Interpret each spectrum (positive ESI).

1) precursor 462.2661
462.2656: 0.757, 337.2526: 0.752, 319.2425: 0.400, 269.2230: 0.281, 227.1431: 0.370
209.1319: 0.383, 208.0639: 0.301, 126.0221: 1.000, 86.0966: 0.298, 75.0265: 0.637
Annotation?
Ion formula C26H40NO4S+; adduct and structure open. May be an in-source fragment. (p = 0.93). Elutes at 4.7 min.
Peak formulas, by exact mass: 75.0265 C3H7S+ | 86.0966 C5H12N+ | 126.0221 C2H8NO3S+ | 208.0639 C7H14NO4S+ | 209.1319 C16H17+ | 227.1431 C16H19O+ | 319.2425 C24H31+ | 337.2526 C24H33O+ | 462.2656 precursor

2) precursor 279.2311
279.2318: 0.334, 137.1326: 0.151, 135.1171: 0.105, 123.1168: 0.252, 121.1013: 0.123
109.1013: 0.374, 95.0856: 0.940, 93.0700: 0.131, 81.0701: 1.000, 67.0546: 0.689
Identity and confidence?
Ion formula C18H31O2+; adduct and structure open. Class: Fatty Acyls. (p = 1.00). Elutes at 4.8 min.
Peak formulas, by exact mass: 67.0546 C5H7+ | 81.0701 C6H9+ | 93.0700 C7H9+ | 95.0856 C7H11+ | 109.1013 C8H13+ | 121.1013 C9H13+ | 123.1168 C9H15+ | 135.1171 C10H15+ | 137.1326 C10H17+ | 279.2318 precursor

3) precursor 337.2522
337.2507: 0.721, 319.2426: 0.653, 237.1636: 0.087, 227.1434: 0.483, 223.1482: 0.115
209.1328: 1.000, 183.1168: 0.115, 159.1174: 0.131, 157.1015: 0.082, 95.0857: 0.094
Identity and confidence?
No annotation. Elutes at 4.9 min.

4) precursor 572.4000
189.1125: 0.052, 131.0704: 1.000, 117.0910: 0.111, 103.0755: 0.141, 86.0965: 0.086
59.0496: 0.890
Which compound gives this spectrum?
C27H58NO11+; most likely C27H54O11 as [M+NH4]+. No structure assigned. (p = 0.98). Elutes at 4.9 min.
Candidates for C27H54O11 [M+NH4]+, with the chance of each: CC(O)COC(C)COC(C)COC(C)COC(C)COC(C)COC(C)COC(C)COC(C)C(=O)O (in silico) 0.10 | CC(O)COC(C)COC(C)COC(C)C(=O)OC(C)COC(C)COC(C)COC(C)COC(C)CO 0.08 | CC(O)COC(C)COC(C)COC(C)COC(C)COC(C)COC(C)COC(C)COCCC(=O)O 0.07 | other 0.75
Peak formulas, by exact mass: 59.0496 C3H7O+ | 103.0755 C5H11O2+ | 117.0910 C6H13O2+ | 131.0704 C6H11O3+ | 189.1125 C9H17O4+

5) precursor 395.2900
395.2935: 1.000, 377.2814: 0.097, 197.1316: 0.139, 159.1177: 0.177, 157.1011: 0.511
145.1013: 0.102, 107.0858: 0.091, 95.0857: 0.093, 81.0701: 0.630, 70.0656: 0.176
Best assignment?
Unassigned. Elutes at 5.0 min.

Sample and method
Source: Mus musculus
MS platform: Q Exactive
Study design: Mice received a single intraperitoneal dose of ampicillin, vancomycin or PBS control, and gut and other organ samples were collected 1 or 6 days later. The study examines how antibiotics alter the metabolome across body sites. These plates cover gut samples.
This injection: method: reverse phase C18, positive ESI, Q Exactive; material: caecum; extract: methanol-water (1:1)
Title: ABX 3D Mouse Plates 1-16
MassIVE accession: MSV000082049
